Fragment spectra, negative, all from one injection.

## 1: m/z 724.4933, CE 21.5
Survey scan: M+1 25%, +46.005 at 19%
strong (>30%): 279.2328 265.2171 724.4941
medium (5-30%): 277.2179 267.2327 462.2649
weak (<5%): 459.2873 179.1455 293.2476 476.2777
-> Ion C40H71NO8P-, likely [M-H]- of C40H72NO8P; structure open. Elutes at 12.1 min.
Peak formulas, by exact mass: 724.4941: C40H71NO8P- (precursor) | 279.2328: C18H31O2- | 277.2179: C18H29O2- | 267.2327: C17H31O2- | 265.2171: C17H29O2-

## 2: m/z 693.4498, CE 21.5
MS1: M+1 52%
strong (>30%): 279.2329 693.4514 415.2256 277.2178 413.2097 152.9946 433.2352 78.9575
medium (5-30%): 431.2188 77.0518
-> phosphatidic acid; PA 18:2_18:3; C39H67O8P; [M-H]-. Double-bond positions are not determined. Elutes at 12.1 min.
Peak formulas, by exact mass: 693.4514: C39H66O8P- (precursor) | 433.2352: C21H38O7P- | 415.2256: C21H36O6P- | 413.2097: C21H34O6P- | 279.2329: C18H31O2- | 277.2178: C18H29O2-

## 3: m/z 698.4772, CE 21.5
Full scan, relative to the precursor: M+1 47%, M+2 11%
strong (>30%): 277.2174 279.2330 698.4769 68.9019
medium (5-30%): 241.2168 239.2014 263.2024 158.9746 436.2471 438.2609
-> Level 3: PE 33:3 | C38H70NO8P | [M-H]-. Elutes at 12.2 min.
Peak formulas, by exact mass: 698.4769: C38H69NO8P- (precursor) | 436.2471: C20H39NO7P- | 279.2330: C18H31O2- | 277.2174: C18H29O2- | 263.2024: C17H27O2- | 241.2168: C15H29O2- | 239.2014: C15H27O2-

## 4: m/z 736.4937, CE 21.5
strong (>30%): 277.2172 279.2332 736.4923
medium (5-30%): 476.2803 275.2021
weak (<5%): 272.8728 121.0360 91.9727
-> Ion C41H71NO8P-, likely [M-H]- of C41H72NO8P; structure open. Elutes at 12.2 min.
Peak formulas, by exact mass: 736.4923: C41H71NO8P- (precursor) | 279.2332: C18H31O2- | 277.2172: C18H29O2- | 275.2021: C18H27O2-

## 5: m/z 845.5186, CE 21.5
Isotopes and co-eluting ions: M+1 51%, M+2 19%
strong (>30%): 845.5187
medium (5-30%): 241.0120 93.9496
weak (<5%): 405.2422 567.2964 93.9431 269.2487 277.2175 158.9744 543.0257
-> Lipid: PI 17:0_18:3 (C44H79O13P, [M-H]-). Elutes at 12.2 min.
Peak formulas, by exact mass: 845.5187: C44H78O13P- (precursor) | 405.2422: C20H38O6P- | 277.2175: C18H29O2- | 269.2487: C17H33O2- | 241.0120: C6H10O8P-

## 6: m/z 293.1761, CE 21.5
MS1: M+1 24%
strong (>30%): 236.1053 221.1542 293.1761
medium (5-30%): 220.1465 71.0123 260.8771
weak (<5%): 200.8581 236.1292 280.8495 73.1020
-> Ion formula C17H25O4-; adduct and structure open. Elutes at 12.2 min.
Peak formulas, by exact mass: 293.1761: C17H25O4- (precursor) | 236.1053: C13H16O4-• | 221.1542: C14H21O2- | 220.1465: C14H20O2-•

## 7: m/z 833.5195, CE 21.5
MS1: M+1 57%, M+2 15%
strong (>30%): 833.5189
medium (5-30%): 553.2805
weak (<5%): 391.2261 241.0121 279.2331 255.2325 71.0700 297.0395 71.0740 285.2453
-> phosphatidylinositol; PI 16:0_18:2; C43H79O13P; [M-H]-. Chain lengths come from the fragments; sn-positions and double-bond positions are open. Elutes at 12.4 min.
Peak formulas, by exact mass: 833.5189: C43H78O13P- (precursor) | 391.2261: C19H36O6P- | 297.0395: C16H9O6- | 279.2331: C18H31O2- | 255.2325: C16H31O2- | 241.0121: C6H10O8P-

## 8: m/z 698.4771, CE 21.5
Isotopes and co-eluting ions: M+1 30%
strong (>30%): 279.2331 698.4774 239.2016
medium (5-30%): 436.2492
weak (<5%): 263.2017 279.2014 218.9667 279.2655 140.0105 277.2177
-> Fragments are those of a phosphatidylethanolamine. Mass fits PE 15:1_18:2, C38H70NO8P, as [M-H]-. Elutes at 12.4 min.
Peak formulas, by exact mass: 698.4774: C38H69NO8P- (precursor) | 279.2331: C18H31O2- | 239.2016: C15H27O2-

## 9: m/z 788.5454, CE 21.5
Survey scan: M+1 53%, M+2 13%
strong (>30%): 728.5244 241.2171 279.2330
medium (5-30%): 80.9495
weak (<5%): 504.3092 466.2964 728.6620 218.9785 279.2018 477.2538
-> phosphatidylcholine; PC 15:0_18:2; C41H78NO8P; [M+HCOO]-. Double-bond positions are not determined. Elutes at 12.4 min.
Peak formulas, by exact mass: 728.5244: C40H75NO8P- | 279.2330: C18H31O2- | 241.2171: C15H29O2-

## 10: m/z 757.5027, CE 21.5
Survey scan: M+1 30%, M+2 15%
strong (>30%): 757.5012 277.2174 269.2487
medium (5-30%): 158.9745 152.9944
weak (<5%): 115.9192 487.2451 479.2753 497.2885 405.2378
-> Fragments are those of a phosphatidylglycerol (or its isomer BMP). Mass fits PG 17:0_18:3, C41H75O10P, as [M-H]-. Double-bond positions are not determined. Elutes at 12.4 min.
Peak formulas, by exact mass: 757.5012: C41H74O10P- (precursor) | 497.2885: C23H46O9P- | 487.2451: C24H40O8P- | 277.2174: C18H29O2- | 269.2487: C17H33O2-

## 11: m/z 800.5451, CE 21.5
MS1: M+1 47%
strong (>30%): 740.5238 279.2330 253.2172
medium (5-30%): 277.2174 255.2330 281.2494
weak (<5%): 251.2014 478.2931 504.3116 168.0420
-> phosphatidylcholine; PC 34:3; C42H78NO8P; [M+HCOO]-. Elutes at 12.4 min.
Peak formulas, by exact mass: 740.5238: C41H75NO8P- | 281.2494: C18H33O2- | 279.2330: C18H31O2- | 277.2174: C18H29O2- | 255.2330: C16H31O2- | 253.2172: C16H29O2-

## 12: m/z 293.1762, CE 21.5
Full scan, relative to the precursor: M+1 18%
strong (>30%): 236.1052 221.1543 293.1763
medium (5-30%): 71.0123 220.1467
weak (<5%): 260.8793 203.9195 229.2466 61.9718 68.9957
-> Ion formula C17H25O4-; adduct and structure open. Elutes at 12.4 min.
Peak formulas, by exact mass: 293.1763: C17H25O4- (precursor) | 236.1052: C13H16O4-• | 221.1543: C14H21O2-

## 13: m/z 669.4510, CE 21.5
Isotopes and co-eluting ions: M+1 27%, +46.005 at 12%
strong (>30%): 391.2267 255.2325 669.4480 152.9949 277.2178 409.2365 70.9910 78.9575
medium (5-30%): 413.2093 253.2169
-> phosphatidic acid; PA 34:3; C37H67O8P; [M-H]-. Only the total of carbons and double bonds is known. Elutes at 12.5 min.
Peak formulas, by exact mass: 669.4480: C37H66O8P- (precursor) | 413.2093: C21H34O6P- | 409.2365: C19H38O7P- | 277.2178: C18H29O2- | 255.2325: C16H31O2- | 253.2169: C16H29O2- | 152.9949: C3H6O5P-

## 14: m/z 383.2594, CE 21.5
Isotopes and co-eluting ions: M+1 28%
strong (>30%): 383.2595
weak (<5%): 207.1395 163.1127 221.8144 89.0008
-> Ion formula C25H35O3-; adduct and structure open. Elutes at 12.5 min.
Peak formulas, by exact mass: 383.2595: C25H35O3- (precursor) | 207.1395: C13H19O2- | 163.1127: C11H15O-

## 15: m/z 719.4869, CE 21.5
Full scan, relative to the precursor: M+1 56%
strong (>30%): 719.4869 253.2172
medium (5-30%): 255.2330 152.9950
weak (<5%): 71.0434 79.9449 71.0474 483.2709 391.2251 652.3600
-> Lipid: PG 16:0_16:1 (C38H73O10P, [M-H]-). Elutes at 12.5 min.
Peak formulas, by exact mass: 719.4869: C38H72O10P- (precursor) | 391.2251: C19H36O6P- | 255.2330: C16H31O2- | 253.2172: C16H29O2- | 152.9950: C3H6O5P-

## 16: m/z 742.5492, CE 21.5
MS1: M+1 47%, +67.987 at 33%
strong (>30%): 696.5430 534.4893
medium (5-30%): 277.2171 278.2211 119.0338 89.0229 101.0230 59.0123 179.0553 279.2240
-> Ion formula C41H76NO10-; adduct and structure open. Likely class: Sphingolipids. Elutes at 12.5 min.
Peak formulas, by exact mass: 696.5430: C40H74NO8- | 534.4893: C34H64NO3- | 277.2171: C18H29O2- | 179.0553: C6H11O6-

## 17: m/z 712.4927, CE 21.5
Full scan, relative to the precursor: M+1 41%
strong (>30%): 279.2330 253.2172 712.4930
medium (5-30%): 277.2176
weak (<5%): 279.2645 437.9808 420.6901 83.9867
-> Ion C39H71NO8P-, likely [M-H]- of C39H72NO8P; structure open. Elutes at 12.5 min.
Peak formulas, by exact mass: 712.4930: C39H71NO8P- (precursor) | 279.2330: C18H31O2- | 277.2176: C18H29O2- | 253.2172: C16H29O2-

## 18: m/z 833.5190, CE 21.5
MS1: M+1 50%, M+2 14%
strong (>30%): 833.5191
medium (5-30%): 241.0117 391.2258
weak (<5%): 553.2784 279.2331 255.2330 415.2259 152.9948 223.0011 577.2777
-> Fragments are those of a phosphatidylinositol. Mass fits PI 16:0_18:2, C43H79O13P, as [M-H]-. Double-bond positions are not determined. Elutes at 12.5 min.
Peak formulas, by exact mass: 833.5191: C43H78O13P- (precursor) | 577.2777: C27H46O11P- | 553.2784: C25H46O11P- | 415.2259: C21H36O6P- | 391.2258: C19H36O6P- | 279.2331: C18H31O2- | 255.2330: C16H31O2- | 241.0117: C6H10O8P- | 223.0011: C6H8O7P- | 152.9948: C3H6O5P-

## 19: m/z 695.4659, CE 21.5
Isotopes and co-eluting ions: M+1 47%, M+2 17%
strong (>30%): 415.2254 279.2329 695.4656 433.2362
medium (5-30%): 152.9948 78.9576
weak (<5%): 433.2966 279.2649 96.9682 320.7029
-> Fragments are those of a phosphatidic acid. Mass fits PA 18:2_18:2, C39H69O8P, as [M-H]-. Elutes at 12.5 min.
Peak formulas, by exact mass: 695.4656: C39H68O8P- (precursor) | 433.2362: C21H38O7P- | 415.2254: C21H36O6P- | 279.2329: C18H31O2- | 152.9948: C3H6O5P-

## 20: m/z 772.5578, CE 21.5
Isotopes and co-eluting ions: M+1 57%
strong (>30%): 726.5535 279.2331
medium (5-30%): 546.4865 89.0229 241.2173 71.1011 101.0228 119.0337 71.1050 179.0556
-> Ion formula C42H78NO11-; adduct and structure open. Elutes at 12.6 min.
Peak formulas, by exact mass: 726.5535: C41H76NO9- | 279.2331: C18H31O2- | 241.2173: C15H29O2- | 179.0556: C6H11O6-

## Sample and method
Species: Solanum lycopersicum
Instrument: Thermo Q Exactive Plus Orbitrap
Study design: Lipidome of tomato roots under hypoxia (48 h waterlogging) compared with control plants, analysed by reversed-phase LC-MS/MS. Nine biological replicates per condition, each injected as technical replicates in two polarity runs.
Material: roots
Extract: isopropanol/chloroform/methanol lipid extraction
Strain: Moneymaker
Method: C30 reversed phase, negative mode
Treatment: hypoxia (48 h waterlogging)
Study: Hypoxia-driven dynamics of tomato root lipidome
